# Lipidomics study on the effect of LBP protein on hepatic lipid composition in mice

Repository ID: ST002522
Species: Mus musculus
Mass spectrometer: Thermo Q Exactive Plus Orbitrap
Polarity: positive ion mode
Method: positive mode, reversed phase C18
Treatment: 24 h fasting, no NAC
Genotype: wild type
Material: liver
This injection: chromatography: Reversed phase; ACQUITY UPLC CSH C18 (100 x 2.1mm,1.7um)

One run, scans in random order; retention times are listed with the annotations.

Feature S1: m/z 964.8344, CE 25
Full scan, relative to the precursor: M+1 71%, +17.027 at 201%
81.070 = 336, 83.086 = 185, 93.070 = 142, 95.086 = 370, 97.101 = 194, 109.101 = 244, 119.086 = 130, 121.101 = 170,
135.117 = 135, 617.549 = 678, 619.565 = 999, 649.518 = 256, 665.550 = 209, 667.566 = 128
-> triacylglycerol; TG 59:7; C62H106O6; [M+NH4]+. tR 1007 s.
Peak formulas, by exact mass: 667.566 C44H75O4+; 665.550 C44H73O4+; 649.518 C43H69O4+; 619.565 C40H75O4+; 617.549 C40H73O4+; 135.117 C10H15+; 121.101 C9H13+; 119.086 C9H11+; 109.101 C8H13+; 97.101 C7H13+; 95.086 C7H11+; 93.070 C7H9+; 83.086 C6H11+; 81.070 C6H9+

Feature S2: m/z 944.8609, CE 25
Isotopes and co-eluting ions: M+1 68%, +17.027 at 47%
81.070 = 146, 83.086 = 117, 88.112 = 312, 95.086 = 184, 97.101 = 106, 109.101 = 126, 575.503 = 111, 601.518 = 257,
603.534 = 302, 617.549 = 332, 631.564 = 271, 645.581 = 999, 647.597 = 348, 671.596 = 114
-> Composition C60H114NO6+; not identified further. Estimated probability 0.99. tR 1035 s.
Peak formulas, by exact mass: 671.596 C44H79O4+; 647.597 C42H79O4+; 645.581 C42H77O4+; 631.564 C41H75O4+; 617.549 C40H73O4+; 603.534 C39H71O4+; 601.518 C39H69O4+; 575.503 C37H67O4+; 109.101 C8H13+; 97.101 C7H13+; 95.086 C7H11+; 83.086 C6H11+; 81.070 C6H9+

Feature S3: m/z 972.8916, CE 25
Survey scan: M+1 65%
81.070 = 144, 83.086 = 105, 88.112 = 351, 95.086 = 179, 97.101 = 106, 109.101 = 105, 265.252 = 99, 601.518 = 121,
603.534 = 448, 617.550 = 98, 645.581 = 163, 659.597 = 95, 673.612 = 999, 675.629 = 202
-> Composition C62H118NO6+; not identified further. Estimated probability 0.99. tR 1048 s.
Peak formulas, by exact mass: 675.629 C44H83O4+; 673.612 C44H81O4+; 659.597 C43H79O4+; 645.581 C42H77O4+; 617.550 C40H73O4+; 603.534 C39H71O4+; 601.518 C39H69O4+; 265.252 C18H33O+; 109.101 C8H13+; 97.101 C7H13+; 95.086 C7H11+; 83.086 C6H11+; 81.070 C6H9+

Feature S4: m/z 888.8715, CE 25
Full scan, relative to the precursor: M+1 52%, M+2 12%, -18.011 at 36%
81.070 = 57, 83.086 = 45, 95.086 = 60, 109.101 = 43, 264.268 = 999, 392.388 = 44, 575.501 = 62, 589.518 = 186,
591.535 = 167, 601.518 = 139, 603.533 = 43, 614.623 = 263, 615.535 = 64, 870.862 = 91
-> Likely formula C58H113NO4 ([M+H]+, ion C58H114NO4+). Estimated probability 0.90. tR 1026 s.
Possible structures for C58H113NO4 [M+H]+ (probability): 0.20 CCCCCCCCCCCCCC=CC(O)C(COC(=O)CCCCCCCCCCCCCCC)NC(=O)CCCCCCCCCCCCCCCCCCCCCCC (in silico); 0.80 not listed
Peak formulas, by exact mass: 870.862 C58H112NO3+ loss of H2O; 614.623 C42H80NO+; 591.535 C38H71O4+; 392.388 C26H50NO+; 264.268 C18H34N+; 109.101 C8H13+; 95.086 C7H11+; 83.086 C6H11+; 81.070 C6H9+

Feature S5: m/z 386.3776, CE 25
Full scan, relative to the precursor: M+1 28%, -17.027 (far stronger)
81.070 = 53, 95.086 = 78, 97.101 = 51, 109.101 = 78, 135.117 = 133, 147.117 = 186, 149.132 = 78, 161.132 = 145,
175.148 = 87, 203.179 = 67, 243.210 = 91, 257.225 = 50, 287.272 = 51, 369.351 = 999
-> Composition C27H48N+; not identified further. Estimated probability 1.00. tR 1027 s.
Peak formulas, by exact mass: 369.351 C27H45+ loss of NH3; 203.179 C15H23+; 175.148 C13H19+; 161.132 C12H17+; 149.132 C11H17+; 147.117 C11H15+; 135.117 C10H15+; 109.101 C8H13+; 97.101 C7H13+; 95.086 C7H11+; 81.070 C6H9+

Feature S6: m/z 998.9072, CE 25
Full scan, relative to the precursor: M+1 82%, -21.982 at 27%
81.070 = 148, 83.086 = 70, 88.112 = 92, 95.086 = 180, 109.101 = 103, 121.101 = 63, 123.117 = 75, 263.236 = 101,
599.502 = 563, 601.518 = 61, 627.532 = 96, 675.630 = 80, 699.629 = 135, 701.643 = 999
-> Level 3: TG 61:4 | C64H116O6 | [M+NH4]+. tR 1053 s.
Peak formulas, by exact mass: 701.643 C46H85O4+; 699.629 C46H83O4+; 675.630 C44H83O4+; 601.518 C39H69O4+; 599.502 C39H67O4+; 123.117 C9H15+; 121.101 C9H13+; 109.101 C8H13+; 95.086 C7H11+; 88.112 C5H14N+; 83.086 C6H11+; 81.070 C6H9+

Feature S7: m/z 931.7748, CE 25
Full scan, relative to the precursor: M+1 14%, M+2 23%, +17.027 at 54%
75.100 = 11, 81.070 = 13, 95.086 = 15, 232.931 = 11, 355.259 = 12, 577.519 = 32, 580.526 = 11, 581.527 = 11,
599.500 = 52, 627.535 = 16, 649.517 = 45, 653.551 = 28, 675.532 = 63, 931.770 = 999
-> Likely formula C59H104O6 ([M+Na]+, ion C59H104NaO6+). Likely class: Glycerolipids. Estimated probability 0.91. tR 1004 s.
Peak formulas, by exact mass: 931.770 precursor; 675.532 C43H72NaO4+; 649.517 C41H70NaO4+; 599.500 C37H68NaO4+; 581.527 C38H70NaO2+; 95.086 C7H11+; 81.070 C6H9+

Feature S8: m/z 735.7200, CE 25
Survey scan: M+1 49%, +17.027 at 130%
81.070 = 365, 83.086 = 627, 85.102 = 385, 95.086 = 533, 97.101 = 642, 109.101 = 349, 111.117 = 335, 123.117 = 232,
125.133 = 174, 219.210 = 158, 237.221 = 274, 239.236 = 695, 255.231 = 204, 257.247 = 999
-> Tentative composition C48H95O4+. Estimated probability 0.54. tR 1016 s.
Peak formulas, by exact mass: 257.247 C16H33O2+; 255.231 C16H31O2+; 239.236 C16H31O+; 237.221 C16H29O+; 219.210 C16H27+; 125.133 C9H17+; 123.117 C9H15+; 111.117 C8H15+; 109.101 C8H13+; 97.101 C7H13+; 95.086 C7H11+; 85.102 C6H13+; 83.086 C6H11+; 81.070 C6H9+

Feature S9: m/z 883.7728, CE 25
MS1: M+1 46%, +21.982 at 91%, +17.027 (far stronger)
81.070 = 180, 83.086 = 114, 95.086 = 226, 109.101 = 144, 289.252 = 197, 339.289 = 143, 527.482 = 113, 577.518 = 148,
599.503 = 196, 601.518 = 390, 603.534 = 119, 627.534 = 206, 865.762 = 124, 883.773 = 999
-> Likely formula C57H102O6 ([M+H]+, ion C57H103O6+). Likely class: Glycerolipids. Estimated probability 0.94. tR 1000 s.
Peak formulas, by exact mass: 883.773 precursor; 865.762 C57H101O5+ loss of H2O; 627.534 C41H71O4+; 603.534 C39H71O4+; 601.518 C39H69O4+; 599.503 C39H67O4+; 577.518 C37H69O4+; 527.482 C36H63O2+; 339.289 C21H39O3+; 109.101 C8H13+; 95.086 C7H11+; 83.086 C6H11+; 81.070 C6H9+

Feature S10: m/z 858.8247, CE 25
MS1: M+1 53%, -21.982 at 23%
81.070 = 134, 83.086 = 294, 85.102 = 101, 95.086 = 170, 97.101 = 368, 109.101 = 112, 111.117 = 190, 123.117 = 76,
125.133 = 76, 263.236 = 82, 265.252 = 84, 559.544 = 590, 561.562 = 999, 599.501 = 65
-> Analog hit: TG 54:3 | [M+NH4]+ | delta -43.9898 | -CO2. Formula C56H104O4, [M+NH4]+. The link is tentative. tR 1047 s.
Peak formulas, by exact mass: 561.562 C38H73O2+; 559.544 C38H71O2+; 125.133 C9H17+; 123.117 C9H15+; 111.117 C8H15+; 109.101 C8H13+; 97.101 C7H13+; 95.086 C7H11+

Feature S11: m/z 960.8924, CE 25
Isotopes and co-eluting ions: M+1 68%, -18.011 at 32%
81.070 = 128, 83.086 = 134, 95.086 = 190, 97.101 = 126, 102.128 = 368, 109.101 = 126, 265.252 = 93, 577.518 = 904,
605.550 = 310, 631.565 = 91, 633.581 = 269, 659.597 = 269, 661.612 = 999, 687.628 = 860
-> Composition C61H118NO6+; not identified further. Estimated probability 1.00. tR 1054 s.
Peak formulas, by exact mass: 687.628 C45H83O4+; 661.612 C43H81O4+; 659.597 C43H79O4+; 633.581 C41H77O4+; 631.565 C41H75O4+; 605.550 C39H73O4+; 577.518 C37H69O4+; 109.101 C8H13+; 97.101 C7H13+; 95.086 C7H11+; 83.086 C6H11+; 81.070 C6H9+

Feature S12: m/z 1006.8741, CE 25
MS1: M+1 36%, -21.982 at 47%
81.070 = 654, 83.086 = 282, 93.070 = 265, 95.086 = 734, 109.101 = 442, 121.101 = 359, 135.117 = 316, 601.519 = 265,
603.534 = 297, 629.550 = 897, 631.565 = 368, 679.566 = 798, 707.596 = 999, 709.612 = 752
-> Composition C65H116NO6+; not identified further. Estimated probability 0.99. tR 1019 s.
Peak formulas, by exact mass: 709.612 C47H81O4+; 707.596 C47H79O4+; 679.566 C45H75O4+; 631.565 C41H75O4+; 629.550 C41H73O4+; 603.534 C39H71O4+; 601.519 C39H69O4+; 135.117 C10H15+; 121.101 C9H13+; 109.101 C8H13+; 95.086 C7H11+; 93.070 C7H9+; 83.086 C6H11+; 81.070 C6H9+

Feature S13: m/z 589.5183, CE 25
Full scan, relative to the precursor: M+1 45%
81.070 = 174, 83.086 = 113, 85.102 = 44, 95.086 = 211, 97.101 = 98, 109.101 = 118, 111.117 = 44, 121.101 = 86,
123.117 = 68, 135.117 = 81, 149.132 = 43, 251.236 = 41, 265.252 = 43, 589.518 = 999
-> Composition C38H69O4+; not identified further. Likely class: Glycerolipids. Estimated probability 0.99. tR 1003 s.
Peak formulas, by exact mass: 589.518 precursor; 265.252 C18H33O+; 251.236 C17H31O+; 149.132 C11H17+; 135.117 C10H15+; 123.117 C9H15+; 121.101 C9H13+; 111.117 C8H15+; 109.101 C8H13+; 97.101 C7H13+; 95.086 C7H11+; 85.102 C6H13+; 83.086 C6H11+; 81.070 C6H9+

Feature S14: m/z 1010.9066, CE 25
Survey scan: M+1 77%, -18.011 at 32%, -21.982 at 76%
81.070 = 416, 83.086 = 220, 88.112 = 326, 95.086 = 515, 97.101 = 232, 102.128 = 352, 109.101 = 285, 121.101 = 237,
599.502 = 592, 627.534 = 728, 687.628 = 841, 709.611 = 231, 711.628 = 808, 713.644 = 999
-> Composition C65H120NO6+; not identified further. Estimated probability 0.99. tR 1046 s.
Peak formulas, by exact mass: 713.644 C47H85O4+; 711.628 C47H83O4+; 709.611 C47H81O4+; 687.628 C45H83O4+; 627.534 C41H71O4+; 599.502 C39H67O4+; 121.101 C9H13+; 109.101 C8H13+; 97.101 C7H13+; 95.086 C7H11+; 83.086 C6H11+; 81.070 C6H9+

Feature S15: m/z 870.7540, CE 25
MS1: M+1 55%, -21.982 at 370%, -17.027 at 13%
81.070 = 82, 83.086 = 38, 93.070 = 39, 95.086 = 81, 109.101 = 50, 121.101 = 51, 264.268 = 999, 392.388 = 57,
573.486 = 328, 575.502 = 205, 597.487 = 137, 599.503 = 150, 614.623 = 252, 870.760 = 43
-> Composition C55H100NO6+; not identified further. Estimated probability 0.99. tR 1026 s.
Peak formulas, by exact mass: 870.760 precursor; 614.623 C42H80NO+; 599.503 C39H67O4+; 597.487 C39H65O4+; 575.502 C37H67O4+; 573.486 C37H65O4+; 264.268 C18H34N+; 121.101 C9H13+; 109.101 C8H13+; 95.086 C7H11+; 81.070 C6H9+

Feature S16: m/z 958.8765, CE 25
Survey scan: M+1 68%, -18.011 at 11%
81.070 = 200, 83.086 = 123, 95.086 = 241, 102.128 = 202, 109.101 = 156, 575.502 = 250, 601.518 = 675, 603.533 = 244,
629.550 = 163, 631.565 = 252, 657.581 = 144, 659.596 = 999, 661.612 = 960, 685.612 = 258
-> Composition C61H116NO6+; not identified further. Likely class: Glycerolipids. Estimated probability 1.00. tR 1045 s.
Peak formulas, by exact mass: 685.612 C45H81O4+; 661.612 C43H81O4+; 659.596 C43H79O4+; 657.581 C43H77O4+; 631.565 C41H75O4+; 629.550 C41H73O4+; 603.533 C39H71O4+; 601.518 C39H69O4+; 575.502 C37H67O4+; 109.101 C8H13+; 95.086 C7H11+; 83.086 C6H11+; 81.070 C6H9+

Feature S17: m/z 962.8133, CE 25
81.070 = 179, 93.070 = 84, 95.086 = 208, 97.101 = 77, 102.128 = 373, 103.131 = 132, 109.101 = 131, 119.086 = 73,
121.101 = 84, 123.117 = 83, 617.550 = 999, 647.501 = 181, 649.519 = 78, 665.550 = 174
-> Composition C62H108NO6+; not identified further. Likely class: Glycerolipids. Estimated probability 0.98. tR 992 s.
Peak formulas, by exact mass: 665.550 C44H73O4+; 649.519 C43H69O4+; 617.550 C40H73O4+; 123.117 C9H15+; 121.101 C9H13+; 119.086 C9H11+; 109.101 C8H13+; 97.101 C7H13+; 95.086 C7H11+; 93.070 C7H9+; 81.070 C6H9+

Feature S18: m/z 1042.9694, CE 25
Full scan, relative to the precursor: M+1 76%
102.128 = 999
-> Composition C67H128NO6+; not identified further. Estimated probability 0.90. tR 1043 s.

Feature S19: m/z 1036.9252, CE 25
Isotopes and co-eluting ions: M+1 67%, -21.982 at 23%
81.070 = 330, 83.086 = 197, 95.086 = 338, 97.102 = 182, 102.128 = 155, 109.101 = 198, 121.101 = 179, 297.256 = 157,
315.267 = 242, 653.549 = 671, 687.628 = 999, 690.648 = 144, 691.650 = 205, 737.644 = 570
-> Composition C67H122NO6+; not identified further. Likely class: Glycerolipids. Estimated probability 0.96. tR 1048 s.
Peak formulas, by exact mass: 737.644 C49H85O4+; 687.628 C45H83O4+; 653.549 C43H73O4+; 121.101 C9H13+; 109.101 C8H13+; 97.102 C7H13+; 95.086 C7H11+; 83.086 C6H11+; 81.070 C6H9+

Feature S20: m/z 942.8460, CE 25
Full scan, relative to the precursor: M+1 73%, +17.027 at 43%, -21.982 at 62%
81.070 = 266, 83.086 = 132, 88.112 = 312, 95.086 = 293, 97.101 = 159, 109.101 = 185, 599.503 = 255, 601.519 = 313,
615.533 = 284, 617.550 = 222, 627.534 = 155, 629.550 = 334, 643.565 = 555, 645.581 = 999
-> Composition C60H112NO6+; not identified further. Likely class: Glycerolipids. Estimated probability 1.00. tR 1023 s.
Peak formulas, by exact mass: 645.581 C42H77O4+; 643.565 C42H75O4+; 629.550 C41H73O4+; 627.534 C41H71O4+; 617.550 C40H73O4+; 615.533 C40H71O4+; 601.519 C39H69O4+; 599.503 C39H67O4+; 109.101 C8H13+; 97.101 C7H13+; 95.086 C7H11+; 83.086 C6H11+; 81.070 C6H9+

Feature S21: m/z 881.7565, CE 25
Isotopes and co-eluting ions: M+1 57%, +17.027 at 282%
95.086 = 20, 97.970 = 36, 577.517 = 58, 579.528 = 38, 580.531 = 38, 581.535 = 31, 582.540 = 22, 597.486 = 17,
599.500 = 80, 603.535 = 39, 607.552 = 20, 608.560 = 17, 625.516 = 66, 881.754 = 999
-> Likely formula C55H102O6 ([M+Na]+, ion C55H102NaO6+). Likely class: Glycerolipids. Estimated probability 0.90. tR 1022 s.
Peak formulas, by exact mass: 881.754 precursor; 625.516 C39H70NaO4+; 599.500 C37H68NaO4+; 597.486 C37H66NaO4+; 582.540 C40H70O2+•; 577.517 C35H70NaO4+; 95.086 C7H11+

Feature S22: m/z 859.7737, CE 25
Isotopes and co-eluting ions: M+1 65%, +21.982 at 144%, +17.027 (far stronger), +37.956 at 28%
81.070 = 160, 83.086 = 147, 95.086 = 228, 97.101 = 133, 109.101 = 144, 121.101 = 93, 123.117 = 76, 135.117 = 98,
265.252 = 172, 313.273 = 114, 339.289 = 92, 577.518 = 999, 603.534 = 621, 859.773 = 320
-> Likely formula C55H102O6 ([M+H]+, ion C55H103O6+). Likely class: Glycerolipids. Estimated probability 0.99. tR 1010 s.
Peak formulas, by exact mass: 859.773 precursor; 603.534 C39H71O4+; 577.518 C37H69O4+; 339.289 C21H39O3+; 265.252 C18H33O+; 135.117 C10H15+; 123.117 C9H15+; 121.101 C9H13+; 109.101 C8H13+; 97.101 C7H13+; 95.086 C7H11+; 83.086 C6H11+; 81.070 C6H9+

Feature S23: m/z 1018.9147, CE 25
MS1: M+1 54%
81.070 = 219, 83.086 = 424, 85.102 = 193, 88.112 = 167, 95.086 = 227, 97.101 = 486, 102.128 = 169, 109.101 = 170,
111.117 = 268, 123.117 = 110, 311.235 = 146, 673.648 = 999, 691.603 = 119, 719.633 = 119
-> Composition C67H120NO5+; not identified further. Another ion of the same compound would help confirm this. Estimated probability 0.97. tR 1052 s.
Peak formulas, by exact mass: 719.633 C49H83O3+; 691.603 C47H79O3+; 673.648 C45H85O3+; 123.117 C9H15+; 111.117 C8H15+; 109.101 C8H13+; 102.128 C6H16N+; 97.101 C7H13+; 95.086 C7H11+; 88.112 C5H14N+; 85.102 C6H13+; 83.086 C6H11+; 81.070 C6H9+

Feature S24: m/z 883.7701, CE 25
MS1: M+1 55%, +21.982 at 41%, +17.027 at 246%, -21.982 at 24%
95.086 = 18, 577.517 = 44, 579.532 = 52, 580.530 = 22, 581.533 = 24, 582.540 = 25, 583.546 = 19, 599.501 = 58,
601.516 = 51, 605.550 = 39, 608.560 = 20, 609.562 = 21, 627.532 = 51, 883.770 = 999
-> Likely formula C55H104O6 ([M+Na]+, ion C55H104NaO6+). Estimated probability 0.92. tR 1029 s.
Peak formulas, by exact mass: 883.770 precursor; 627.532 C39H72NaO4+; 609.562 C40H74NaO2+; 601.516 C37H70NaO4+; 599.501 C37H68NaO4+; 579.532 C35H72NaO4+; 577.517 C35H70NaO4+; 95.086 C7H11+

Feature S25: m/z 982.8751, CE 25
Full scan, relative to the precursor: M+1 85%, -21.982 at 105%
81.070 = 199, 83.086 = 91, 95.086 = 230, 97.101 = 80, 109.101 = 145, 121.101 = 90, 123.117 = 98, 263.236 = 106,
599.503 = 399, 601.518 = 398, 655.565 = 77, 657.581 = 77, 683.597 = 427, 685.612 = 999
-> Likely formula C63H112O6 ([M+NH4]+, ion C63H116NO6+). Estimated probability 0.92. tR 1029 s.
Peak formulas, by exact mass: 685.612 C45H81O4+; 683.597 C45H79O4+; 657.581 C43H77O4+; 655.565 C43H75O4+; 601.518 C39H69O4+; 599.503 C39H67O4+; 263.236 C18H31O+; 123.117 C9H15+; 121.101 C9H13+; 109.101 C8H13+; 97.101 C7H13+; 95.086 C7H11+; 83.086 C6H11+; 81.070 C6H9+

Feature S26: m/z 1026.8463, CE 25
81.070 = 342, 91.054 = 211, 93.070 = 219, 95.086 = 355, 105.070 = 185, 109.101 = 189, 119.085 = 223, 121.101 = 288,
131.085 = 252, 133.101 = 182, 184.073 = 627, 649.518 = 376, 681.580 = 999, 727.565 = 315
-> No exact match. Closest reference: TG 60:10 ([M+NH4]+ 972.8015), shifted by +54.0470 (+C4H6). That gives C67H108O6 ([M+NH4]+). The link is tentative. tR 987 s.
Peak formulas, by exact mass: 727.565 C49H75O4+; 681.580 C45H77O4+; 649.518 C43H69O4+; 133.101 C10H13+; 131.085 C10H11+; 121.101 C9H13+; 119.085 C9H11+; 109.101 C8H13+; 105.070 C8H9+; 95.086 C7H11+; 93.070 C7H9+; 91.054 C7H7+

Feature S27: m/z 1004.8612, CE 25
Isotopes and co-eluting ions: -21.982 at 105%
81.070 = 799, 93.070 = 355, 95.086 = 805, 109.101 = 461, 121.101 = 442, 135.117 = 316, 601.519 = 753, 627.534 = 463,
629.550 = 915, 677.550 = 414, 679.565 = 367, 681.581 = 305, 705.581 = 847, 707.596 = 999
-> Likely formula C65H110O6 ([M+NH4]+, ion C65H114NO6+). Likely class: Glycerolipids. Estimated probability 0.94. tR 1004 s.
Peak formulas, by exact mass: 707.596 C47H79O4+; 705.581 C47H77O4+; 681.581 C45H77O4+; 679.565 C45H75O4+; 677.550 C45H73O4+; 629.550 C41H73O4+; 627.534 C41H71O4+; 601.519 C39H69O4+; 135.117 C10H15+; 121.101 C9H13+; 109.101 C8H13+; 95.086 C7H11+; 93.070 C7H9+; 81.070 C6H9+

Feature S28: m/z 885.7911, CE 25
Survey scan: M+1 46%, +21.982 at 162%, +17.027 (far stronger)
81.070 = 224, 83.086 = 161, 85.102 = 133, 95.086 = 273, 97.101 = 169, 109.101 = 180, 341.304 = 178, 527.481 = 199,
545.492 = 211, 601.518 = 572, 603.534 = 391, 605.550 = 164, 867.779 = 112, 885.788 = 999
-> Likely formula C57H104O6 ([M+H]+, ion C57H105O6+). Estimated probability 0.94. tR 1015 s.
Peak formulas, by exact mass: 885.788 precursor; 867.779 C57H103O5+ loss of H2O; 605.550 C39H73O4+; 603.534 C39H71O4+; 601.518 C39H69O4+; 545.492 C36H65O3+; 527.481 C36H63O2+; 341.304 C21H41O3+; 109.101 C8H13+; 97.101 C7H13+; 95.086 C7H11+; 85.102 C6H13+; 83.086 C6H11+; 81.070 C6H9+
